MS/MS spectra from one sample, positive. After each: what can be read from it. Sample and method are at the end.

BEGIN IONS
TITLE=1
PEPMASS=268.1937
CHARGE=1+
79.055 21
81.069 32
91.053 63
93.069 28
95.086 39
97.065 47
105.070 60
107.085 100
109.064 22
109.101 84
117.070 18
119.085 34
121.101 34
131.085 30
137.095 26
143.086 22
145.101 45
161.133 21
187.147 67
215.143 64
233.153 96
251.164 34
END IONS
Ion formula C15H26NO3+; adduct and structure open. It comes off at 240 s.
Fragment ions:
  81.069 = C6H9+
  91.053 = C7H7+
  93.069 = C7H9+
  95.086 = C7H11+
  97.065 = C6H9O+
  105.070 = C8H9+
  107.085 = C8H11+
  109.064 = C7H9O+
  109.101 = C8H13+
  117.070 = C9H9+
  119.085 = C9H11+
  121.101 = C9H13+
  131.085 = C10H11+
  137.095 = C9H13O+
  143.086 = C11H11+
  145.101 = C11H13+
  161.133 = C12H17+
  187.147 = C14H19+
  215.143 = C15H19O+
  233.153 = C15H21O2+
  251.164 = C15H23O3+

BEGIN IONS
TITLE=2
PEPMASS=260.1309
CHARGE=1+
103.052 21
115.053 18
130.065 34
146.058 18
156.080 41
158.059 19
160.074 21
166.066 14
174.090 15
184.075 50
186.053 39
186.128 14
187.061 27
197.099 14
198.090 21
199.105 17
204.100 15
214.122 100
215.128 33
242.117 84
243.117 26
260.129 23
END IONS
Formula C15H17NO3 ([M+H]+), rings plus double bonds: 8. No structure assigned. It comes off at 195 s.
Fragment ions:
  115.053 = C9H7+
  130.065 = C9H8N+
  156.080 = C11H10N+
  158.059 = C10H8NO+
  166.066 = C12H8N+
  174.090 = C11H12NO+
  184.075 = C12H10NO+
  186.053 = C11H8NO2+
  186.128 = C13H16N+
  198.090 = C13H12NO+
  204.100 = C12H14NO2+
  214.122 = C14H16NO+
  242.117 = C15H16NO2+
  260.129 = C15H18NO3+ (precursor)

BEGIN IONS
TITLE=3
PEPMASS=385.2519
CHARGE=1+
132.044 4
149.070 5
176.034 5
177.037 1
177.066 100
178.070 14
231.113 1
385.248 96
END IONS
Ion C23H33N2O3+, likely [M+H]+ of C23H32N2O3; structure open. Likely class: Isoindoles and derivatives. It comes off at 263 s.
Fragment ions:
  149.070 = C8H9N2O+
  176.034 = C9H6NO3+
  177.066 = C9H9N2O2+
  385.248 = C23H33N2O3+ (precursor)
Ranked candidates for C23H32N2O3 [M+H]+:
  CC1CCC2C(C)(C)C(O)CCC2(C)C12Cc1c(O)cc3c(c1O2)C(N)=NC3: 0.13
  CC1CCC2C(C)(C)C(O)CCC2(C)C12Cc1c(O)cc3c(c1O2)CNC3=N: 0.05
  none of these: 0.82

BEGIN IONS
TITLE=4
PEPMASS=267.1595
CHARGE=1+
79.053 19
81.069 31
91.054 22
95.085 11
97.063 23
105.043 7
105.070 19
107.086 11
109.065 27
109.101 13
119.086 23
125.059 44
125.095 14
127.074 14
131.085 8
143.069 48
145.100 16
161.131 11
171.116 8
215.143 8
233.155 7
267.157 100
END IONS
Ion formula C15H23O4+; adduct and structure open. It comes off at 175 s.
Fragment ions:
  79.053 = C6H7+
  81.069 = C6H9+
  91.054 = C7H7+
  95.085 = C7H11+
  105.070 = C8H9+
  107.086 = C8H11+
  109.065 = C7H9O+
  109.101 = C8H13+
  119.086 = C9H11+
  125.059 = C7H9O2+
  125.095 = C8H13O+
  131.085 = C10H11+
  143.069 = C7H11O3+
  145.100 = C11H13+
  161.131 = C12H17+
  171.116 = C13H15+
  267.157 = C15H23O4+ (precursor)

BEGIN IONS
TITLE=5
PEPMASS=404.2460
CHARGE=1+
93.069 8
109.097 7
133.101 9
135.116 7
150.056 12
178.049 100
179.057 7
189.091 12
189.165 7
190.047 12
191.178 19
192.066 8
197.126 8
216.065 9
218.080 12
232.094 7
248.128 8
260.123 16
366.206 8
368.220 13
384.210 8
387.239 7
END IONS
Ion C23H34NO5+, likely [M+H]+ of C23H33NO5; structure open. It comes off at 189 s.
Fragment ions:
  93.069 = C7H9+
  133.101 = C10H13+
  135.116 = C10H15+
  178.049 = C9H8NO3+
  189.091 = C12H13O2+
  191.178 = C14H23+
  192.066 = C10H10NO3+
  216.065 = C12H10NO3+
  218.080 = C12H12NO3+
  248.128 = C14H18NO3+
  368.220 = C23H30NO3+
Ranked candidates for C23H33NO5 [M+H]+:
  Chartarutine A, CC(=CCc1c(O)cc2c(c1O)CNC2=O)CCC=C(C)CCC(O)C(C)(C)O: 0.13
  CC(=CCCC1(C)Oc2c(c(O)cc3c2CNC3=O)CC1O)CCCC(C)(C)O: 0.05
  CC1CCC2C(C)(C)C(O)CCC2(C)C12Cc1c(O)c(O)c3c(c1O2)CNC3O (in silico): 0.05
  none of these: 0.77

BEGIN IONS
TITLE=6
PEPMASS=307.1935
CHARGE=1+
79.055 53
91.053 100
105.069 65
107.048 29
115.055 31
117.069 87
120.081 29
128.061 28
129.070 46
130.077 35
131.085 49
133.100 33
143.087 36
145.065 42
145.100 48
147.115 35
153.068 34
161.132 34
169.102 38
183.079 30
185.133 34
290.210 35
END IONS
Formula only (level 4): C18H26O4, [M+H]+. It comes off at 219 s.
Fragment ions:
  79.055 = C6H7+
  91.053 = C7H7+
  105.069 = C8H9+
  107.048 = C7H7O+
  117.069 = C9H9+
  128.061 = C10H8+•
  129.070 = C10H9+
  130.077 = C10H10+•
  131.085 = C10H11+
  145.065 = C10H9O+
  145.100 = C11H13+
  161.132 = C12H17+
  185.133 = C14H17+

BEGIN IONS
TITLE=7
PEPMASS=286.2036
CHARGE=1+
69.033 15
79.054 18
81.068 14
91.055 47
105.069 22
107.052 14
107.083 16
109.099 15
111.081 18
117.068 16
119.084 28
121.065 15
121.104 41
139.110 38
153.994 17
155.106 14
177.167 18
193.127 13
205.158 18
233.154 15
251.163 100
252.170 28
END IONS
Ion C15H28NO4+, likely [M+NH4]+ of C15H24O4; structure open. It comes off at 272 s.
Fragment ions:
  69.033 = C4H5O+
  79.054 = C6H7+
  91.055 = C7H7+
  105.069 = C8H9+
  111.081 = C7H11O+
  121.065 = C8H9O+
  139.110 = C9H15O+
  155.106 = C9H15O2+
  205.158 = C14H21O+
  233.154 = C15H21O2+
  251.163 = C15H23O3+
  252.170 = C15H24O3+•

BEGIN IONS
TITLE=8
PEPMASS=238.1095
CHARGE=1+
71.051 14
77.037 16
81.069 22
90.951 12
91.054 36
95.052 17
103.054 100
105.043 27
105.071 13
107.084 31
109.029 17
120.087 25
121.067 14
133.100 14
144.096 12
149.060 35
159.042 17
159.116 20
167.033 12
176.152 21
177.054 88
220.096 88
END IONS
Ion formula C12H16NO4+; adduct and structure open. It comes off at 275 s.
Fragment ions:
  77.037 = C6H5+
  81.069 = C6H9+
  91.054 = C7H7+
  103.054 = C8H7+
  109.029 = C6H5O2+
  133.100 = C10H13+
  149.060 = C9H9O2+
  167.033 = C8H7O4+
  177.054 = C10H9O3+
  220.096 = C12H14NO3+

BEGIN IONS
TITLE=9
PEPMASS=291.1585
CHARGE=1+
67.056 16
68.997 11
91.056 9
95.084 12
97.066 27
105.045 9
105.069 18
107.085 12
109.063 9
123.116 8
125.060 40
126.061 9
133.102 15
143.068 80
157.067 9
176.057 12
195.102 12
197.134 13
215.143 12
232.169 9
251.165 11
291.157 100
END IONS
Ion formula C15H24NaO4+; adduct and structure open. This ion alone may not settle the call. It comes off at 219 s.
Fragment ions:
  68.997 = C3HO2+
  105.069 = C8H9+
  107.085 = C8H11+
  109.063 = C5H10NaO+
  123.116 = C9H15+
  125.060 = C7H9O2+
  143.068 = C5H12NaO3+
  195.102 = C11H15O3+
  215.143 = C15H19O+
  251.165 = C15H23O3+
  291.157 = C15H24NaO4+ (precursor)

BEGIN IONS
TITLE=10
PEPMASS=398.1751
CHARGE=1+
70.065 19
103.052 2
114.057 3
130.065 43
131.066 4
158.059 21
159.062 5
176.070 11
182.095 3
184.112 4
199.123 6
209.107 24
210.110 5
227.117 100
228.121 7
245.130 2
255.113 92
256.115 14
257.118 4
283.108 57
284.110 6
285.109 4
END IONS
Ion C21H24N3O5+, likely [M+H]+ of C21H23N3O5; structure open. Likely class: Carboxylic acids and derivatives. It comes off at 187 s.
Fragment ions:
  70.065 = C4H8N+
  130.065 = C9H8N+
  158.059 = C10H8NO+
  176.070 = C10H10NO2+
  199.123 = C13H15N2+
  209.107 = C14H13N2+
  227.117 = C14H15N2O+
  255.113 = C15H15N2O2+
  283.108 = C16H15N2O3+

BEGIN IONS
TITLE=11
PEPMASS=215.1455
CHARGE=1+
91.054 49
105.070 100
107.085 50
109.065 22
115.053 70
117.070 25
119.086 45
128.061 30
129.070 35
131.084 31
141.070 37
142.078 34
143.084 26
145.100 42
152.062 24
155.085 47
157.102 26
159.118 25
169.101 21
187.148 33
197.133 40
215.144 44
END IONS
Ion formula C15H19O+; adduct and structure open. It comes off at 252 s.
Fragment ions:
  91.054 = C7H7+
  105.070 = C8H9+
  107.085 = C8H11+
  109.065 = C7H9O+
  115.053 = C9H7+
  117.070 = C9H9+
  119.086 = C9H11+
  128.061 = C10H8+•
  129.070 = C10H9+
  131.084 = C10H11+
  141.070 = C11H9+
  142.078 = C11H10+•
  145.100 = C11H13+
  155.085 = C12H11+
  169.101 = C13H13+
  187.148 = C14H19+
  197.133 = C15H17+
  215.144 = C15H19O+ (precursor)

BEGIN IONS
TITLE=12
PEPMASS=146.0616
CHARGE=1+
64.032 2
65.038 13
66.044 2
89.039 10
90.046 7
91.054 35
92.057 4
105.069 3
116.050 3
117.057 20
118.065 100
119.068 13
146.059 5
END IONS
Ion formula C9H8NO+; adduct and structure open. It comes off at 184 s.
Fragment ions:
  65.038 = C5H5+
  89.039 = C7H5+
  91.054 = C7H7+
  117.057 = C8H7N+•
  118.065 = C8H8N+
  146.059 = C9H8NO+ (precursor)

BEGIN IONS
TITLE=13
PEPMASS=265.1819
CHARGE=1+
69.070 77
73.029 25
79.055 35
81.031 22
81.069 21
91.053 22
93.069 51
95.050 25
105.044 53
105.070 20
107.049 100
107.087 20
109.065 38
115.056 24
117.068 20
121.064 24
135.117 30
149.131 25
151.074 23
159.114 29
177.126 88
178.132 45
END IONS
Ion formula C16H25O3+; adduct and structure open. It comes off at 191 s.
Fragment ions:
  69.070 = C5H9+
  73.029 = C3H5O2+
  81.069 = C6H9+
  91.053 = C7H7+
  93.069 = C7H9+
  95.050 = C6H7O+
  105.070 = C8H9+
  107.049 = C7H7O+
  109.065 = C7H9O+
  121.064 = C8H9O+
  135.117 = C10H15+
  149.131 = C11H17+
  151.074 = C9H11O2+
  177.126 = C12H17O+

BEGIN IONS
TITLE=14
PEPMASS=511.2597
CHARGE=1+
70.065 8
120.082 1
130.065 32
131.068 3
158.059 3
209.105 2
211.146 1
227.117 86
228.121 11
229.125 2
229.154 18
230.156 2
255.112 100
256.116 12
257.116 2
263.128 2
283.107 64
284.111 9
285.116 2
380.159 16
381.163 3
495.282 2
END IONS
Ion C27H35N4O6+, likely [M+H]+ of C27H34N4O6; structure open. It comes off at 266 s.
Fragment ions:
  70.065 = C4H8N+
  130.065 = C9H8N+
  227.117 = C14H15N2O+
  229.154 = C11H21N2O3+
  255.112 = C15H15N2O2+
  283.107 = C16H15N2O3+
  380.159 = C21H22N3O4+

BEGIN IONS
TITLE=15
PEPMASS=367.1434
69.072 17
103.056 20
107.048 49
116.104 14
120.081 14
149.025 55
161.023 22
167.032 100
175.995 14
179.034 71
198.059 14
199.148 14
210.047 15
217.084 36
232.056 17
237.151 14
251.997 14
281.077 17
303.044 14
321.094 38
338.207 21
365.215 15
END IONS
Unknown. It comes off at 213 s.

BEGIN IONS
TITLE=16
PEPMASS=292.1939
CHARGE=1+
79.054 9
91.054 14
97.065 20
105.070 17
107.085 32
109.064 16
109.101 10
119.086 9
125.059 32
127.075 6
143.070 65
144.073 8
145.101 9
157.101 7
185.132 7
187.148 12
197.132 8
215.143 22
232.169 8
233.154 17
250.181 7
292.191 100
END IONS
Ion formula C17H26NO3+; adduct and structure open. It comes off at 246 s.
Fragment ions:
  79.054 = C6H7+
  91.054 = C7H7+
  97.065 = C6H9O+
  105.070 = C8H9+
  107.085 = C8H11+
  109.064 = C7H9O+
  109.101 = C8H13+
  119.086 = C9H11+
  125.059 = C7H9O2+
  127.075 = C7H11O2+
  143.070 = C7H11O3+
  145.101 = C11H13+
  157.101 = C12H13+
  185.132 = C14H17+
  187.148 = C14H19+
  197.132 = C15H17+
  215.143 = C15H19O+
  232.169 = C15H22NO+
  233.154 = C15H21O2+
  250.181 = C15H24NO2+
  292.191 = C17H26NO3+ (precursor)

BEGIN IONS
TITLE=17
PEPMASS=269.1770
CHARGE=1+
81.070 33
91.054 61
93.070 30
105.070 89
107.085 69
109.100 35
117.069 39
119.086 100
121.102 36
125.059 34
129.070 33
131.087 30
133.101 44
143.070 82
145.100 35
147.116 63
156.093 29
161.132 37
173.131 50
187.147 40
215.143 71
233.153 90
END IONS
Ion formula C15H25O4+; adduct and structure open. It comes off at 218 s.
Fragment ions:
  81.070 = C6H9+
  91.054 = C7H7+
  93.070 = C7H9+
  105.070 = C8H9+
  107.085 = C8H11+
  109.100 = C8H13+
  117.069 = C9H9+
  119.086 = C9H11+
  121.102 = C9H13+
  125.059 = C7H9O2+
  129.070 = C10H9+
  133.101 = C10H13+
  143.070 = C7H11O3+
  145.100 = C11H13+
  147.116 = C11H15+
  156.093 = C12H12+•
  161.132 = C12H17+
  173.131 = C13H17+
  187.147 = C14H19+
  215.143 = C15H19O+
  233.153 = C15H21O2+

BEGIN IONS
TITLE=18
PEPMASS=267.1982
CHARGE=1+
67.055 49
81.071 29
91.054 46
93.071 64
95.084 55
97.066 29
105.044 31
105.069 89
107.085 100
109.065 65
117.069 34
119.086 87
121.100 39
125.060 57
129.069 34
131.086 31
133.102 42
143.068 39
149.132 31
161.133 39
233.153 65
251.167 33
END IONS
Ion formula C16H27O3+; adduct and structure open. It comes off at 273 s.
Fragment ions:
  67.055 = C5H7+
  91.054 = C7H7+
  93.071 = C7H9+
  95.084 = C7H11+
  105.069 = C8H9+
  107.085 = C8H11+
  109.065 = C7H9O+
  117.069 = C9H9+
  119.086 = C9H11+
  121.100 = C9H13+
  125.060 = C7H9O2+
  129.069 = C10H9+
  131.086 = C10H11+
  133.102 = C10H13+
  149.132 = C11H17+
  161.133 = C12H17+
  233.153 = C15H21O2+

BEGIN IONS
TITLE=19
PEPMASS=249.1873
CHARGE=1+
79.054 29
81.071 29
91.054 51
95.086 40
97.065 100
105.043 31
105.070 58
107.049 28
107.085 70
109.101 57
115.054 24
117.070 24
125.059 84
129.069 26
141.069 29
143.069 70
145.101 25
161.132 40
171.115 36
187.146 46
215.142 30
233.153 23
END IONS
Ion formula C16H25O2+; adduct and structure open. It comes off at 274 s.
Fragment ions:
  79.054 = C6H7+
  81.071 = C6H9+
  91.054 = C7H7+
  95.086 = C7H11+
  97.065 = C6H9O+
  105.070 = C8H9+
  107.049 = C7H7O+
  107.085 = C8H11+
  109.101 = C8H13+
  115.054 = C9H7+
  117.070 = C9H9+
  125.059 = C7H9O2+
  129.069 = C10H9+
  145.101 = C11H13+
  161.132 = C12H17+
  171.115 = C13H15+
  215.142 = C15H19O+
  233.153 = C15H21O2+

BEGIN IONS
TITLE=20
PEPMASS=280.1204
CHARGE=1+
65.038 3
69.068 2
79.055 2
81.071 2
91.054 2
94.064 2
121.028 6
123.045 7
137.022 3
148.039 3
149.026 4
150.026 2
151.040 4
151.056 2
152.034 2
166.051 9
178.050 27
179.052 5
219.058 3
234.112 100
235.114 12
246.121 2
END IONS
Ion C14H18NO5+, likely [M+H]+ of C14H17NO5; structure open. Likely class: Carboxylic acids and derivatives. It comes off at 179 s.
Fragment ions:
  121.028 = C7H5O2+
  123.045 = C7H7O2+
  151.040 = C8H7O3+
  178.050 = C9H8NO3+
  234.112 = C13H16NO3+
Ranked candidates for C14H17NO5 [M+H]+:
  CC(C)CC(C(=O)O)N1Cc2c(O)cc(O)cc2C1=O (in silico): 0.12
  none of these: 0.88

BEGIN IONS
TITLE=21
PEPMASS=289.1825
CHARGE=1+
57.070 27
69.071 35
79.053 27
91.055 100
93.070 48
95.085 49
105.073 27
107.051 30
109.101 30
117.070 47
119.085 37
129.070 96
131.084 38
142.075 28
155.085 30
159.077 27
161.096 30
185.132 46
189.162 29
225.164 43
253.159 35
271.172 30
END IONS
Ion formula C18H25O3+; adduct and structure open. It comes off at 235 s.
Fragment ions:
  57.070 = C4H9+
  69.071 = C5H9+
  79.053 = C6H7+
  91.055 = C7H7+
  93.070 = C7H9+
  95.085 = C7H11+
  109.101 = C8H13+
  117.070 = C9H9+
  119.085 = C9H11+
  129.070 = C10H9+
  131.084 = C10H11+
  155.085 = C12H11+
  161.096 = C11H13O+
  185.132 = C14H17+
  225.164 = C17H21+
  253.159 = C18H21O+

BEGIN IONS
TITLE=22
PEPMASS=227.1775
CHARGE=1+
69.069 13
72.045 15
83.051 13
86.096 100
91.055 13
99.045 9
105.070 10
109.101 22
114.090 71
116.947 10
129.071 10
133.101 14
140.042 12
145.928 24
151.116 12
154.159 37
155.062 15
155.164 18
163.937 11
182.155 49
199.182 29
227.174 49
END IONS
Ion formula C12H23N2O2+; adduct and structure open. Likely class: Carboxylic acids and derivatives. It comes off at 234 s.
Fragment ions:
  69.069 = C5H9+
  72.045 = C3H6NO+
  86.096 = C5H12N+
  99.045 = C5H7O2+
  105.070 = C8H9+
  109.101 = C8H13+
  114.090 = C6H12NO+
  133.101 = C10H13+
  154.159 = C10H20N+
  227.174 = C12H23N2O2+ (precursor)

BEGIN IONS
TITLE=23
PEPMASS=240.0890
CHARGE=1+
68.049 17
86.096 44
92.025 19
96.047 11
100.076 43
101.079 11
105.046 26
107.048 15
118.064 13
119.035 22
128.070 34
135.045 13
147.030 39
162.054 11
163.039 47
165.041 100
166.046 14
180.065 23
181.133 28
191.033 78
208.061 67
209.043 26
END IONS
Ion formula C11H14NO5+; adduct and structure open. It comes off at 191 s.
Fragment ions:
  68.049 = C4H6N+
  92.025 = C6H4O+•
  100.076 = C5H10NO+
  107.048 = C7H7O+
  119.035 = C7H5NO+•
  128.070 = C6H10NO2+
  135.045 = C8H7O2+
  147.030 = C8H5NO2+•
  162.054 = C9H8NO2+
  163.039 = C9H7O3+
  165.041 = C8H7NO3+•
  180.065 = C9H10NO3+
  191.033 = C10H7O4+
  208.061 = C10H10NO4+
  209.043 = C10H9O5+

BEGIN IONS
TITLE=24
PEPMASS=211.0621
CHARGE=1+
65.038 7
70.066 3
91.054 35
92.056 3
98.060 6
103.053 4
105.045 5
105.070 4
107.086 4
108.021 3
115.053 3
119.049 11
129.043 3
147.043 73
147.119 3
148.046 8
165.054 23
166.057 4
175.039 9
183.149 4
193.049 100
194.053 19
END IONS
Ion C10H11O5+, likely [M+H]+ of C10H10O5; structure open. It comes off at 270 s.
Fragment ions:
  65.038 = C5H5+
  91.054 = C7H7+
  105.070 = C8H9+
  119.049 = C8H7O+
  147.043 = C9H7O2+
  165.054 = C9H9O3+
  175.039 = C10H7O3+
  193.049 = C10H9O4+

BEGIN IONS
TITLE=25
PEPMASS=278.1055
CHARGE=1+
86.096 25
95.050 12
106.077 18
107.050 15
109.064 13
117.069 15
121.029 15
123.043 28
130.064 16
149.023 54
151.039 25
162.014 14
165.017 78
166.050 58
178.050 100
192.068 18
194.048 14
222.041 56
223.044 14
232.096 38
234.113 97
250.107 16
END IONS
Ion formula C14H16NO5+; adduct and structure open. It comes off at 201 s.
Fragment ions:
  95.050 = C6H7O+
  106.077 = C8H10+•
  107.050 = C7H7O+
  109.064 = C7H9O+
  117.069 = C9H9+
  123.043 = C7H7O2+
  130.064 = C9H8N+
  149.023 = C8H5O3+
  151.039 = C8H7O3+
  165.017 = C8H5O4+
  166.050 = C8H8NO3+
  178.050 = C9H8NO3+
  232.096 = C13H14NO3+
  234.113 = C13H16NO3+
  250.107 = C13H16NO4+

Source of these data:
Sample origin: Stachybotrys
Acquired on: Xevo G2 Q-Tof
This injection: treatment: alanine
Data set: Stachybotrys at
MassIVE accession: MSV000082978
